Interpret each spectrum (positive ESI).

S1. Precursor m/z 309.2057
51.023 -> I=6 C4H3+
52.031 -> I=12
55.055 -> I=12 C4H7+
56.965 -> I=6
67.054 -> I=12 C5H7+
71.086 -> I=7 C5H11+
79.054 -> I=9 C6H7+
90.899 -> I=6
149.957 -> I=5
165.091 -> I=74 C10H13O2+
166.094 -> I=6
260.796 -> I=6
291.195 -> I=100 C18H27O3+ loss of H2O
292.200 -> I=10
ID: Likely formula C18H28O4 ([M+H]+, ion C18H29O4+). (p = 0.96). Elutes at 738 s.

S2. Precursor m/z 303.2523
55.054 -> I=9 C4H7+
56.965 -> I=51
57.070 -> I=100 C4H9+
58.065 -> I=20
67.054 -> I=8 C5H7+
69.070 -> I=20 C5H9+
71.086 -> I=43 C5H11+
81.070 -> I=29 C6H9+
83.086 -> I=8 C6H11+
85.101 -> I=11 C6H13+
86.096 -> I=8
95.086 -> I=43 C7H11+
104.107 -> I=22
123.117 -> I=7 C9H15+
154.942 -> I=7
184.073 -> I=11
211.205 -> I=25 C14H27O+ loss of C3H8O3
285.242 -> I=52 C17H33O3+ loss of H2O
ID: Likely formula C17H34O4 ([M+H]+, ion C17H35O4+). Likely class: Glycerolipids. (p = 1.00). Elutes at 853 s.

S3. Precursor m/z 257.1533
51.023 -> I=45 C4H3+
53.039 -> I=23 C4H5+
55.055 -> I=24 C4H7+
65.039 -> I=26 C5H5+
67.054 -> I=53 C5H7+
79.054 -> I=40 C6H7+
81.070 -> I=80 C6H9+
83.085 -> I=26 C6H11+
91.054 -> I=42 C7H7+
93.070 -> I=100 C7H9+
95.049 -> I=26 C6H7O+
95.085 -> I=70 C7H11+
105.070 -> I=42 C8H9+
107.085 -> I=52 C8H11+
109.101 -> I=29 C8H13+
121.101 -> I=30 C9H13+
147.117 -> I=33 C11H15+
161.133 -> I=26 C12H17+ loss of C5H4O2
ID: Best ion formula, uncertain: C17H21O2+. (p = 0.69). Elutes at 699 s.

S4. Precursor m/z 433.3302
53.039 -> I=8 C4H5+
55.055 -> I=32 C4H7+
56.965 -> I=10
61.064 -> I=6
65.039 -> I=6 C5H5+
67.054 -> I=30 C5H7+
69.070 -> I=15 C5H9+
79.054 -> I=27 C6H7+
81.070 -> I=10 C6H9+
91.054 -> I=42 C7H7+
91.923 -> I=13
93.070 -> I=9 C7H9+
95.049 -> I=9 C6H7O+
95.086 -> I=8 C7H11+
109.101 -> I=10 C8H13+
224.242 -> I=9
265.027 -> I=8
433.331 -> I=100 C27H45O4+ (precursor)
ID: Composition C27H45O4+; not identified further. (p = 0.91). Elutes at 886 s.
Structure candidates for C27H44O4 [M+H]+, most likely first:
  6% Gitogenin, CC1CCC2(OC1)OC1CC3C4CCC5CC(O)C(O)CC5(C)C4CCC3(C)C1C2C
  94% something else

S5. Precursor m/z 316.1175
56.965 -> I=19
63.023 -> I=26 C5H3+
65.039 -> I=25 C5H5+
84.960 -> I=4
89.038 -> I=28 C7H5+
115.054 -> I=42 C9H7+
143.049 -> I=19 C10H7O+
168.061 -> I=5
171.044 -> I=7 C11H7O2+
183.906 -> I=5
201.055 -> I=100 C12H9O3+
202.058 -> I=11
227.021 -> I=5
227.044 -> I=4
ID: Composition C17H18NO5+; not identified further. (p = 0.98). Elutes at 554 s.

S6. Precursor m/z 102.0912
56.050 -> I=13 C3H6N+ loss of C2H6O
56.965 -> I=63
58.065 -> I=20 C3H8N+ loss of C2H4O
59.061 -> I=61
60.045 -> I=100 C2H6NO+ loss of C3H6
61.040 -> I=12
74.060 -> I=22 C3H8NO+ loss of C2H4
102.091 -> I=59 C5H12NO+ (precursor)
ID: Composition C5H12NO+; not identified further. (p = 0.99). Elutes at 930 s.

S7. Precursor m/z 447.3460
53.039 -> I=9 C4H5+
55.055 -> I=31 C4H7+
57.070 -> I=10 C4H9+
67.054 -> I=24 C5H7+
69.070 -> I=9 C5H9+
71.086 -> I=7 C5H11+
79.054 -> I=23 C6H7+
81.070 -> I=13 C6H9+
83.086 -> I=7 C6H11+
91.054 -> I=40 C7H7+
93.070 -> I=7 C7H9+
95.049 -> I=19 C6H7O+
95.085 -> I=8 C7H11+
105.070 -> I=10 C8H9+
133.102 -> I=6 C10H13+
212.803 -> I=6
429.337 -> I=11 C28H45O3+ loss of H2O
447.346 -> I=100 C28H47O4+ (precursor)
ID: Composition C28H47O4+; not identified further. (p = 0.96). Elutes at 914 s.

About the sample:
Species: Homo sapiens
Acquired on: Q Exactive
Material: plasma
Clinical group: first episode psychosis
Study: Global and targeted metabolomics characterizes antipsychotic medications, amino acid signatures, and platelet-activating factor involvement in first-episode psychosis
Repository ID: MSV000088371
